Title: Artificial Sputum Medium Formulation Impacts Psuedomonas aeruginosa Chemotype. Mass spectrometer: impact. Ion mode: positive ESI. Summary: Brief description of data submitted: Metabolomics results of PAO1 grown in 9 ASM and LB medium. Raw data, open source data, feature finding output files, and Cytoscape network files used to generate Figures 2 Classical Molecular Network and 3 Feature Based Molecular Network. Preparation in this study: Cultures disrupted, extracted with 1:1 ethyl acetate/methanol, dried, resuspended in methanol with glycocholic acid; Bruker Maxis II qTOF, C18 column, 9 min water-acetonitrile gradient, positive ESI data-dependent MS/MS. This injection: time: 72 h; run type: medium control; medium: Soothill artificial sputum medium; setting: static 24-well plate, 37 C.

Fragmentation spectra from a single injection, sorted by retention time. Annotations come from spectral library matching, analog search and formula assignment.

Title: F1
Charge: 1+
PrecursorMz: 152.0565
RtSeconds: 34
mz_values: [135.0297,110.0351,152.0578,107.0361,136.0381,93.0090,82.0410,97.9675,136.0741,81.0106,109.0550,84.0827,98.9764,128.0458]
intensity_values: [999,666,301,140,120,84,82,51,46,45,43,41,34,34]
annotation: ["C5H3N4O+ loss of NH3","C4H4N3O+ loss of CH2N2","C5H6N5O+ precursor","C4H3N4+ loss of CH3NO","C5H4N4O+•","C4HN2O+ loss of CH5N3",null,null,null,null,null,null,null,null]
Interpretation: Composition C5H6N5O+; not identified further. Likely class: Imidazopyrimidines. (p = 1.00)

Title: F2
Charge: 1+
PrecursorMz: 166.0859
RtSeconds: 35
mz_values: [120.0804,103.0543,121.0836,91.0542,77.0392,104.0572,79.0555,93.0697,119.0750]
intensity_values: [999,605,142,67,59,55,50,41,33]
annotation: ["C8H10N+ phenylalanine immonium","C8H7+ loss of CH5NO2",null,"C7H7+ benzyl/tropylium",null,null,null,"C7H9+ loss of C2H3NO2",null]
Interpretation: C9H11NO2, seen as [M+H]+. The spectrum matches Phenylalanine, NC(Cc1ccccc1)C(=O)O (MSI level 2).

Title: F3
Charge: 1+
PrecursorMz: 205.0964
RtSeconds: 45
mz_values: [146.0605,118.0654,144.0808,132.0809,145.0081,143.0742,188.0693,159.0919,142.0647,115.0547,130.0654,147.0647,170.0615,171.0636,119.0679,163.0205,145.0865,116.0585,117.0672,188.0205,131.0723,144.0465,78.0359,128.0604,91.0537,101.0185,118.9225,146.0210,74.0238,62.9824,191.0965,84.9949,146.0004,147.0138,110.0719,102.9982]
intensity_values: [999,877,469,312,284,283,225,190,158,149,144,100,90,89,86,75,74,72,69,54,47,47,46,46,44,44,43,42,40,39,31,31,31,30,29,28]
annotation: ["C9H8NO+ loss of C2H5NO","C8H8N+ loss of C3H5NO2","C10H10N+ loss of CH3NO2","C9H10N+ loss of C2H3NO2",null,null,null,"C10H11N2+ loss of CH2O2","C10H8N+ loss of CH5NO2","C9H7+ loss of C2H6N2O2","C9H8N+ loss of C2H5NO2",null,null,null,null,null,null,null,null,null,null,null,null,null,"C7H7+ loss of C4H6N2O2",null,null,null,"C2H4NO2+ loss of C9H9N",null,null,null,null,null,null,null]
Interpretation: [M+H]+ of C11H12N2O2. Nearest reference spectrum Tryptophan, NC(Cc1c[nH]c2ccccc12)C(=O)O; the fit is partial, so an isomer is as likely.

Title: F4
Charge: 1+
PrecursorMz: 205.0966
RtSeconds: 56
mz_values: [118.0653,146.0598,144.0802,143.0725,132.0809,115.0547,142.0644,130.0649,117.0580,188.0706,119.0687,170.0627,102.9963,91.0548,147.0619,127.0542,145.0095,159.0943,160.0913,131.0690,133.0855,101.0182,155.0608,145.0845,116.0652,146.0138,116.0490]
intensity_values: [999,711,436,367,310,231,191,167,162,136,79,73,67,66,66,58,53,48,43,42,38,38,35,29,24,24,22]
annotation: ["C8H8N+ loss of C3H5NO2","C9H8NO+ loss of C2H5NO","C10H10N+ loss of CH3NO2","C10H9N+•","C9H10N+ loss of C2H3NO2","C9H7+ loss of C2H6N2O2","C10H8N+ loss of CH5NO2","C9H8N+ indolylmethyl (quinolinium)","C8H7N+•","C11H10NO2+ loss of NH3",null,null,null,"C7H7+ loss of C4H6N2O2",null,"C10H7+ loss of CH6N2O2",null,null,null,null,null,null,null,null,null,null,null]
Interpretation: Level 2: Tryptophan | C11H12N2O2 | [M+H]+ | NC(Cc1c[nH]c2ccccc12)C(=O)O

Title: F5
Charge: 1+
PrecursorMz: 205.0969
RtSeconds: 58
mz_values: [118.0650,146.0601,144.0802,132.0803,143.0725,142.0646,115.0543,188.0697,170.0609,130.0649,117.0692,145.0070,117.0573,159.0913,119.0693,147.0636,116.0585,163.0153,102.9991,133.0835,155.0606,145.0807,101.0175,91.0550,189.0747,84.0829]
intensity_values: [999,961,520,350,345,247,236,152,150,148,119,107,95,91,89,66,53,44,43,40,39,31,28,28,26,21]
annotation: ["C8H8N+ loss of C3H5NO2","C9H8NO+ loss of C2H5NO","C10H10N+ loss of CH3NO2","C9H10N+ loss of C2H3NO2","C10H9N+•","C10H8N+ loss of CH5NO2","C9H7+ loss of C2H6N2O2","C11H10NO2+ loss of NH3","C11H8NO+ loss of H2O + NH3","C9H8N+ indolylmethyl (quinolinium)","C9H9+ loss of C2H4N2O2",null,null,"C10H11N2+ tryptophan immonium",null,null,null,null,null,null,null,null,null,"C7H7+ loss of C4H6N2O2",null,null]
Interpretation: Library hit: Tryptophan; C11H12N2O2; [M+H]+; NC(Cc1c[nH]c2ccccc12)C(=O)O.

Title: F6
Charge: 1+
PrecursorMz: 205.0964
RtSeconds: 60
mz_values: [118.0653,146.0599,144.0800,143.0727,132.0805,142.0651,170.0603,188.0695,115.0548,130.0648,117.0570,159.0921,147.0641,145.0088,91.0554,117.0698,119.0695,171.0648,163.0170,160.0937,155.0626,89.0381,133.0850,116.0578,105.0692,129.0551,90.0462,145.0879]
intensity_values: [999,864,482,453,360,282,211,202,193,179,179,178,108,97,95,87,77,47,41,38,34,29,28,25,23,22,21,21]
annotation: ["C8H8N+ loss of C3H5NO2","C9H8NO+ loss of C2H5NO","C10H10N+ loss of CH3NO2","C10H9N+•","C9H10N+ loss of C2H3NO2","C10H8N+ loss of CH5NO2","C11H8NO+ loss of H2O + NH3","C11H10NO2+ loss of NH3","C9H7+ loss of C2H6N2O2","C9H8N+ indolylmethyl (quinolinium)","C8H7N+•","C10H11N2+ tryptophan immonium",null,null,null,"C9H9+ loss of C2H4N2O2",null,null,null,null,null,null,null,null,null,null,null,null]
Interpretation: Putatively Tryptophan (C11H12N2O2, [M+H]+): NC(Cc1c[nH]c2ccccc12)C(=O)O

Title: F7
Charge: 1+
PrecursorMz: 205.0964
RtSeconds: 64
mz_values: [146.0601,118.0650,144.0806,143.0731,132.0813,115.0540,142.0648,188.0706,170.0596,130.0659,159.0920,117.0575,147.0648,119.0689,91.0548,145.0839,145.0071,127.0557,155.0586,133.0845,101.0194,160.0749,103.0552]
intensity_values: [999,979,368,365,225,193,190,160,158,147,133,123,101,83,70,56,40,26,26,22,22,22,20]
annotation: ["C9H8NO+ loss of C2H5NO","C8H8N+ loss of C3H5NO2","C10H10N+ loss of CH3NO2","C10H9N+•","C9H10N+ loss of C2H3NO2","C9H7+ loss of C2H6N2O2","C10H8N+ loss of CH5NO2","C11H10NO2+ loss of NH3","C11H8NO+ loss of H2O + NH3","C9H8N+ indolylmethyl (quinolinium)","C10H11N2+ tryptophan immonium","C8H7N+•",null,null,"C7H7+ loss of C4H6N2O2",null,null,null,null,null,null,null,null]
Interpretation: [M+H]+ of Tryptophan (C11H12N2O2); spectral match. NC(Cc1c[nH]c2ccccc12)C(=O)O

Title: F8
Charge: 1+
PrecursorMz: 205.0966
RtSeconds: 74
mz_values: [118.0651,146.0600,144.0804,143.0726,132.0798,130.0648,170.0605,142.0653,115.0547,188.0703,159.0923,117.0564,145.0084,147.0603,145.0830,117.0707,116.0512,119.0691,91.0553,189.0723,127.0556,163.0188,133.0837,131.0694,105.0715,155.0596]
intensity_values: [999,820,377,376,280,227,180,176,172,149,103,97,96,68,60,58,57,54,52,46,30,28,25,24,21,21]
annotation: ["C8H8N+ loss of C3H5NO2","C9H8NO+ loss of C2H5NO","C10H10N+ loss of CH3NO2","C10H9N+•","C9H10N+ loss of C2H3NO2","C9H8N+ indolylmethyl (quinolinium)","C11H8NO+ loss of H2O + NH3","C10H8N+ loss of CH5NO2","C9H7+ loss of C2H6N2O2","C11H10NO2+ loss of NH3","C10H11N2+ tryptophan immonium",null,null,null,null,"C9H9+ loss of C2H4N2O2",null,null,null,null,null,null,null,null,null,null]
Interpretation: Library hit: Tryptophan; C11H12N2O2; [M+H]+; NC(Cc1c[nH]c2ccccc12)C(=O)O.

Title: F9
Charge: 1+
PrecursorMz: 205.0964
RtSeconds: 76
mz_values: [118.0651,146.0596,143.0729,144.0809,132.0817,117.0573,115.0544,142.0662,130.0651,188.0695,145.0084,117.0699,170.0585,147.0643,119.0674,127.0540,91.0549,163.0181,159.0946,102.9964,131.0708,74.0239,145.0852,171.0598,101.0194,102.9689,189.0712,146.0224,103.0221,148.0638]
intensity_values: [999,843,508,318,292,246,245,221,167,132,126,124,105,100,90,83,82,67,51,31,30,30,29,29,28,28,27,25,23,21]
annotation: ["C8H8N+ loss of C3H5NO2","C9H8NO+ loss of C2H5NO","C10H9N+•","C10H10N+ loss of CH3NO2","C9H10N+ loss of C2H3NO2","C8H7N+•","C9H7+ loss of C2H6N2O2",null,"C9H8N+ indolylmethyl (quinolinium)",null,null,"C9H9+ loss of C2H4N2O2",null,null,null,"C10H7+ loss of CH6N2O2","C7H7+ loss of C4H6N2O2",null,null,null,null,null,null,null,null,null,null,null,null,null]
Interpretation: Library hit: Tryptophan; C11H12N2O2; [M+H]+; NC(Cc1c[nH]c2ccccc12)C(=O)O.

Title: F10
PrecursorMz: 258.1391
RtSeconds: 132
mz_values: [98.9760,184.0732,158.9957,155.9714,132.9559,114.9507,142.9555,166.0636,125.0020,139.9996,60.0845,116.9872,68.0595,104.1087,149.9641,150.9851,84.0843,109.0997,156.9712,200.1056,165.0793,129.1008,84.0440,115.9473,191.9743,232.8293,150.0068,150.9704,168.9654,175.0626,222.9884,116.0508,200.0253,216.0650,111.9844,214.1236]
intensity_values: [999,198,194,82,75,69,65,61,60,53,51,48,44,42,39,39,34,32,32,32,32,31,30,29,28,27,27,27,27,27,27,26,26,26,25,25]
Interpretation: Not annotated.

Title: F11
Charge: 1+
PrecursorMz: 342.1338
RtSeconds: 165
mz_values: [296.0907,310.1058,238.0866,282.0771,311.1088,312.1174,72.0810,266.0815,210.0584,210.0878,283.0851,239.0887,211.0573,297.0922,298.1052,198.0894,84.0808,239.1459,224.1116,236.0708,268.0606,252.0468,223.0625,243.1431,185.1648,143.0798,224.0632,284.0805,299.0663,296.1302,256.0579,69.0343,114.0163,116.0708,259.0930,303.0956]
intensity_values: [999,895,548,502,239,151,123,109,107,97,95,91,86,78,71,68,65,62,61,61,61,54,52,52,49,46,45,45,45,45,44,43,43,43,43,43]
annotation: ["C17H14NO4+ loss of C2H6O","C18H16NO4+ loss of CH4O","C15H12NO2+ loss of C4H8O3","C16H12NO4+ loss of C3H8O",null,null,"C4H10N+","C16H12NO3+ loss of C3H8O2",null,null,null,null,null,null,null,null,"C5H10N+",null,null,"C15H10NO2+ loss of C4H10O3","C15H10NO4+ loss of C4H10O",null,null,null,null,null,null,null,null,null,null,"C4H5O+",null,"C5H10NO2+",null,null]
Interpretation: Composition C19H20NO5+; not identified further. (p = 0.98)

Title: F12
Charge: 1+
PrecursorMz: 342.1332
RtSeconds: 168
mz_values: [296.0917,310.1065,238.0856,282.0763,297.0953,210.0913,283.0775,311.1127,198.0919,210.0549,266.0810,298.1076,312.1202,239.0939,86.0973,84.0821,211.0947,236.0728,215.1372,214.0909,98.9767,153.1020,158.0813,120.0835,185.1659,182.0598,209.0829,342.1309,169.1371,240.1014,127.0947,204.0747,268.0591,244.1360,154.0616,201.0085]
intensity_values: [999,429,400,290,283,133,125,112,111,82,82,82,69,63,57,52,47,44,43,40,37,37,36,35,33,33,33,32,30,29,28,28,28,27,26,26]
annotation: ["C17H14NO4+ loss of C2H6O","C18H16NO4+ loss of CH4O","C15H12NO2+ loss of C4H8O3","C16H12NO4+ loss of C3H8O",null,"C14H12NO+ loss of C5H8O4",null,null,"C13H12NO+ loss of C6H8O4","C13H8NO2+ loss of C6H12O3","C16H12NO3+ loss of C3H8O2","C17H16NO4+ loss of C2H4O",null,null,"C5H12N+",null,null,null,null,null,null,null,null,null,null,null,null,"C19H20NO5+ precursor",null,null,null,null,null,null,null,null]
Interpretation: Composition C19H20NO5+; not identified further. (p = 0.98)

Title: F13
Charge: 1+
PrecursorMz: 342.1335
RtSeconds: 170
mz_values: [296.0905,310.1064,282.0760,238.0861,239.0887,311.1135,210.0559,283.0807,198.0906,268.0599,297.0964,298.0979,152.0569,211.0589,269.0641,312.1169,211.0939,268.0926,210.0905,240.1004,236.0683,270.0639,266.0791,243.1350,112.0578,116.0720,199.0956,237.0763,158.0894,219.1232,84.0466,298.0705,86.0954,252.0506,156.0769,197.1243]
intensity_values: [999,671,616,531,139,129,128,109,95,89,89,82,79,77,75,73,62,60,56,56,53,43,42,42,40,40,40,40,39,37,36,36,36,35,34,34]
annotation: ["C17H14NO4+ loss of C2H6O","C18H16NO4+ loss of CH4O","C16H12NO4+ loss of C3H8O","C15H12NO2+ loss of C4H8O3",null,"C18H17NO4+•","C13H8NO2+ loss of C6H12O3",null,"C13H12NO+ loss of C6H8O4","C15H10NO4+ loss of C4H10O",null,null,null,"C10H11O5+ loss of C9H9N",null,null,null,null,"C14H12NO+ loss of C5H8O4",null,null,null,null,null,null,null,null,"C12H13O5+ loss of C7H7N",null,null,null,null,null,null,null,null]
Interpretation: Composition C19H20NO5+; not identified further. (p = 0.98)

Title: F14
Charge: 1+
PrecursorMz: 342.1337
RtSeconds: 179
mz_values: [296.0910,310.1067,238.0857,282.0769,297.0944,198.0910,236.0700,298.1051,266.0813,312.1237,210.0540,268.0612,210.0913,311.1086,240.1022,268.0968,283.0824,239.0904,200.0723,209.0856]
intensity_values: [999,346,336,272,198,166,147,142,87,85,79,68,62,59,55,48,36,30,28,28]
annotation: ["C17H14NO4+ loss of C2H6O","C18H16NO4+ loss of CH4O","C15H12NO2+ loss of C4H8O3","C16H12NO4+ loss of C3H8O",null,"C13H12NO+ loss of C6H8O4","C15H10NO2+ loss of C4H10O3",null,"C16H12NO3+ loss of C3H8O2","C18H18NO4+ loss of CH2O","C13H8NO2+ loss of C6H12O3","C15H10NO4+ loss of C4H10O","C14H12NO+ loss of C5H8O4",null,"C15H14NO2+ loss of C4H6O3","C16H14NO3+ loss of C3H6O2",null,null,null,null]
Interpretation: Composition C19H20NO5+; not identified further. (p = 0.98)

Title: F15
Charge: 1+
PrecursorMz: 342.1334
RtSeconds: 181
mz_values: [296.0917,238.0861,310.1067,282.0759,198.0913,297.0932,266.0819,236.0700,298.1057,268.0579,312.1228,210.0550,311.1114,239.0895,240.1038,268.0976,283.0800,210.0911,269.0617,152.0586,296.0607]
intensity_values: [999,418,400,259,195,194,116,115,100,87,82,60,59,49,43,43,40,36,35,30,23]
annotation: ["C17H14NO4+ loss of C2H6O","C15H12NO2+ loss of C4H8O3","C18H16NO4+ loss of CH4O","C16H12NO4+ loss of C3H8O","C13H12NO+ loss of C6H8O4",null,"C16H12NO3+ loss of C3H8O2","C15H10NO2+ loss of C4H10O3","C17H16NO4+ loss of C2H4O",null,"C18H18NO4+ loss of CH2O","C13H8NO2+ loss of C6H12O3",null,null,null,"C16H14NO3+ loss of C3H6O2",null,null,null,null,null]
Interpretation: Composition C19H20NO5+; not identified further. (p = 0.98)

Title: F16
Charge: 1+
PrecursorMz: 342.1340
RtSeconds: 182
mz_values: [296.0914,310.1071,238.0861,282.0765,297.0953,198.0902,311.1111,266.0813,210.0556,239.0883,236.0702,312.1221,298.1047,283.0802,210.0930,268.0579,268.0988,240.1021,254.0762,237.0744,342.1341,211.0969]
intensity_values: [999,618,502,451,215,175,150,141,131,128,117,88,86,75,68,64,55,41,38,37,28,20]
annotation: ["C17H14NO4+ loss of C2H6O","C18H16NO4+ loss of CH4O","C15H12NO2+ loss of C4H8O3","C16H12NO4+ loss of C3H8O",null,"C13H12NO+ loss of C6H8O4",null,"C16H12NO3+ loss of C3H8O2","C13H8NO2+ loss of C6H12O3",null,"C15H10NO2+ loss of C4H10O3","C18H18NO4+ loss of CH2O",null,null,null,null,null,"C15H14NO2+ loss of C4H6O3",null,null,"C19H20NO5+ precursor",null]
Interpretation: Composition C19H20NO5+; not identified further. (p = 0.98)

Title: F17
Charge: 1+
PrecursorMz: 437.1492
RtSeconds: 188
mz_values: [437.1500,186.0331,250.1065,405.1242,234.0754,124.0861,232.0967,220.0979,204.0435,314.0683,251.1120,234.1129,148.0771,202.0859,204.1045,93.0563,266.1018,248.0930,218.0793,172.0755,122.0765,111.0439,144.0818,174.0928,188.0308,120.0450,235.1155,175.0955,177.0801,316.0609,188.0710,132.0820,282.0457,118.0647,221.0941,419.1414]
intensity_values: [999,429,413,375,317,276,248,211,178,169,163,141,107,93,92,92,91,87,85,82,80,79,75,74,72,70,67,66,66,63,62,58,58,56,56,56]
annotation: ["C19H25N4O6S+ precursor",null,"C13H16NO4+ loss of C6H9N3O2S","C18H21N4O5S+ loss of CH4O","C12H12NO4+","C6H10N3+","C13H14NO3+","C12H14NO3+",null,"C13H16NO6S+ loss of C6H9N3",null,"C13H16NO3+",null,"C12H12NO2+","C9H18NO2S+",null,"C13H16NO5+ loss of C6H9N3OS","C13H14NO4+ loss of C6H11N3O2S",null,"C11H10NO+",null,"C6H7O2+",null,null,"C5H6N3O5+","C7H6NO+",null,null,"C5H13N4OS+","C11H14N3O6S+ loss of C8H11N","C11H10NO2+",null,null,"C8H8N+","C14H11N3+•",null]
Interpretation: C19H25N4O6S+; most likely C19H24N4O6S as [M+H]+. No structure assigned. (p = 0.94)

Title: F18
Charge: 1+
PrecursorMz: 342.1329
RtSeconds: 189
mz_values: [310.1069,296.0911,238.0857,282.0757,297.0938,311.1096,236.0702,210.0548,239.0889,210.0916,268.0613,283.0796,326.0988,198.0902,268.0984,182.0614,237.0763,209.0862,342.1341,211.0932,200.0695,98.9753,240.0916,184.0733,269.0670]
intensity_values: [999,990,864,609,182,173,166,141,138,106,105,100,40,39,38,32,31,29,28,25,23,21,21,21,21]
annotation: ["C18H16NO4+ loss of CH4O","C17H14NO4+ loss of C2H6O","C15H12NO2+ loss of C4H8O3","C16H12NO4+ loss of C3H8O",null,null,"C15H10NO2+ loss of C4H10O3","C13H8NO2+ loss of C6H12O3",null,"C14H12NO+ loss of C5H8O4","C15H10NO4+ loss of C4H10O",null,null,null,null,null,null,null,"C19H20NO5+ precursor",null,null,null,null,null,null]
Interpretation: Composition C19H20NO5+; not identified further. (p = 0.98)
